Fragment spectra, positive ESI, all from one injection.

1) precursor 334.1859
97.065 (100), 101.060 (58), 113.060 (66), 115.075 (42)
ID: Ion formula C15H28NO7+; adduct and structure open. (p = 0.95). Retention 521 s. Collision energy 30.
Peak formulas, by exact mass: m/z 115.075 C6H11O2+ | m/z 113.060 C6H9O2+ | m/z 101.060 C5H9O2+ | m/z 97.065 C6H9O+

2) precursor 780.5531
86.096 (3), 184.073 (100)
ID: Likely formula C44H78NO8P ([M+H]+, ion C44H79NO8P+). Class: Glycerophospholipids. (p = 1.00). Retention 526 s. Collision energy 30.
Peak formulas, by exact mass: m/z 184.073 C5H15NO4P+

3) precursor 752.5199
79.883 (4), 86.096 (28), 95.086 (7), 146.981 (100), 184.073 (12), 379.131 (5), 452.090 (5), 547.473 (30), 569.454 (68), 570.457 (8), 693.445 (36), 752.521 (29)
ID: Likely formula C40H76NO8P ([M+Na]+, ion C40H76NNaO8P+). Class: Glycerophospholipids. (p = 0.96). Retention 521 s. Collision energy 30.
Peak formulas, by exact mass: m/z 752.521 C40H76NNaO8P+ (precursor) | m/z 693.445 C37H67NaO8P+ | m/z 146.981 C2H5NaO4P+ | m/z 95.086 C7H11+ | m/z 86.096 C5H12N+

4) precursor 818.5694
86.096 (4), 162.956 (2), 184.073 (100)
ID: Ion formula C47H81NO8P+; adduct and structure open. Class: Glycerophospholipids. (p = 0.94). Retention 524 s. Collision energy 30.
Peak formulas, by exact mass: m/z 184.073 C5H15NO4P+

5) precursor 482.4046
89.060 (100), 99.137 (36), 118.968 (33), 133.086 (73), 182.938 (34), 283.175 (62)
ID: Likely formula C25H52O7 ([M+NH4]+, ion C25H56NO7+). Class: Organooxygen compounds. (p = 0.95). Retention 526 s. Collision energy 30.
Candidates for C25H52O7 [M+NH4]+, with the chance of each: 30% CCCCCCCCCCCCCOCCOCCOCCOCCOCCOCCO | 4% CCCCCCCCCCCC(C)OCCOCCOCCOCCOCCOCCO (in silico) | 3% CC(C)CCCCCCCCCCOCCOCCOCCOCCOCCOCCO | 63% something else
Peak formulas, by exact mass: m/z 283.175 C12H27O7+

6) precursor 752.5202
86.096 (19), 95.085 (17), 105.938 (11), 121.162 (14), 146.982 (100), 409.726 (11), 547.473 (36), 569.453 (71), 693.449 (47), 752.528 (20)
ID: Likely formula C40H76NO8P ([M+Na]+, ion C40H76NNaO8P+). Class: Glycerophospholipids. (p = 0.96). Retention 528 s. Collision energy 30.
Peak formulas, by exact mass: m/z 146.982 C2H5NaO4P+ | m/z 95.085 C7H11+ | m/z 86.096 C5H12N+

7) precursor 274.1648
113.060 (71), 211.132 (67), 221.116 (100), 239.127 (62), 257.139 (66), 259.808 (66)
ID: Likely formula C13H20O5 ([M+NH4]+, ion C13H24NO5+). (p = 0.94). Retention 522 s. Collision energy 30.
Peak formulas, by exact mass: m/z 257.139 C13H21O5+ | m/z 239.127 C13H19O4+ | m/z 221.116 C13H17O3+ | m/z 211.132 C12H19O3+ | m/z 113.060 C6H9O2+

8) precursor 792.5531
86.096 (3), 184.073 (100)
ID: Ion formula probably C45H79NO8P+. Retention 524 s. Collision energy 30.
Peak formulas, by exact mass: m/z 184.073 C5H15NO4P+

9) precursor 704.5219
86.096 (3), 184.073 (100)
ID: Fragments are those of a phosphatidylcholine. Mass fits PC 30:1, C38H74NO8P, as [M+H]+. Retention 526 s. Collision energy 30.
Peak formulas, by exact mass: m/z 184.073 C5H15NO4P+

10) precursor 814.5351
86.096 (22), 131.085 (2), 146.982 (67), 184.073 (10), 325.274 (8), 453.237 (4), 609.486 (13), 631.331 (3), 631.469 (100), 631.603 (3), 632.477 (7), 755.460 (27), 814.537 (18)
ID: Likely formula C45H78NO8P ([M+Na]+, ion C45H78NNaO8P+). Class: Glycerophospholipids. (p = 0.99). Retention 523 s. Collision energy 30.
Peak formulas, by exact mass: m/z 814.537 C45H78NNaO8P+ (precursor) | m/z 755.460 C42H69NaO8P+ | m/z 609.486 C40H65O4+ | m/z 146.982 C2H5NaO4P+ | m/z 86.096 C5H12N+

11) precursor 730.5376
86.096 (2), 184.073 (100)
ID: Ion formula C40H77NO8P+; adduct and structure open. Class: Glycerophospholipids. (p = 1.00). Retention 530 s. Collision energy 30.
Peak formulas, by exact mass: m/z 184.073 C5H15NO4P+

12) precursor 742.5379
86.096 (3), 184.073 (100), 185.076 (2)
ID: Likely formula C41H76NO8P ([M+H]+, ion C41H77NO8P+). Class: Glycerophospholipids. (p = 0.98). Retention 529 s. Collision energy 30.
Peak formulas, by exact mass: m/z 184.073 C5H15NO4P+

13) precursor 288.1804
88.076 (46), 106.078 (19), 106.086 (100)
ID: Ion formula C14H26NO5+; adduct and structure open. (p = 0.91). Retention 520 s. Collision energy 30.
Peak formulas, by exact mass: m/z 106.086 C4H12NO2+ | m/z 106.078 C8H10+• | m/z 88.076 C4H10NO+

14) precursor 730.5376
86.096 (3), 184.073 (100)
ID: Ion formula C40H77NO8P+; adduct and structure open. Class: Glycerophospholipids. (p = 1.00). Retention 524 s. Collision energy 30.
Peak formulas, by exact mass: m/z 184.073 C5H15NO4P+

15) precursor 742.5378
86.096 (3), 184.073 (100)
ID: Likely formula C41H76NO8P ([M+H]+, ion C41H77NO8P+). Class: Glycerophospholipids. (p = 0.98). Retention 523 s. Collision energy 30.
Peak formulas, by exact mass: m/z 184.073 C5H15NO4P+

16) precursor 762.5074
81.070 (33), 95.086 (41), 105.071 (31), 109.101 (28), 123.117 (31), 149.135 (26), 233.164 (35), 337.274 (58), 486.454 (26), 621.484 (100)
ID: Level 3: PE 38:7 | C43H72NO8P | [M+H]+. Retention 531 s. Collision energy 30.
Peak formulas, by exact mass: m/z 123.117 C9H15+ | m/z 109.101 C8H13+ | m/z 95.086 C7H11+ | m/z 81.070 C6H9+

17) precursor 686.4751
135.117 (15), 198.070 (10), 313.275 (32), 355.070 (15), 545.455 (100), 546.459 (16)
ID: PE 32:3, C37H68NO8P, [M+H]+; phosphatidylethanolamine by its class-specific fragments. Retention 521 s. Collision energy 30.
Peak formulas, by exact mass: m/z 545.455 C35H61O4+ | m/z 313.275 C22H35N+• | m/z 135.117 C10H15+

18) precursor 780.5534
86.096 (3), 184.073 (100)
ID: Likely formula C44H78NO8P ([M+H]+, ion C44H79NO8P+). Class: Glycerophospholipids. (p = 1.00). Retention 532 s. Collision energy 30.
Peak formulas, by exact mass: m/z 184.073 C5H15NO4P+

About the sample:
Organism or sample type: Caenorhabditis elegans
Mass spectrometer: Thermo Orbitrap ID-X Tribrid
Study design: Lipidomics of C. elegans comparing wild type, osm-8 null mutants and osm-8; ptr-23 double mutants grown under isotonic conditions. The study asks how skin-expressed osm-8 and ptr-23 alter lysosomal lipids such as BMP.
Time: day 1 adult
Medium: NGM plates with OP50, 51 mM NaCl
Material: whole worms (day 1 adults)
Genotype: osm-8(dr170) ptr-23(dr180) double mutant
Method: positive mode lipidomics, C18
Project: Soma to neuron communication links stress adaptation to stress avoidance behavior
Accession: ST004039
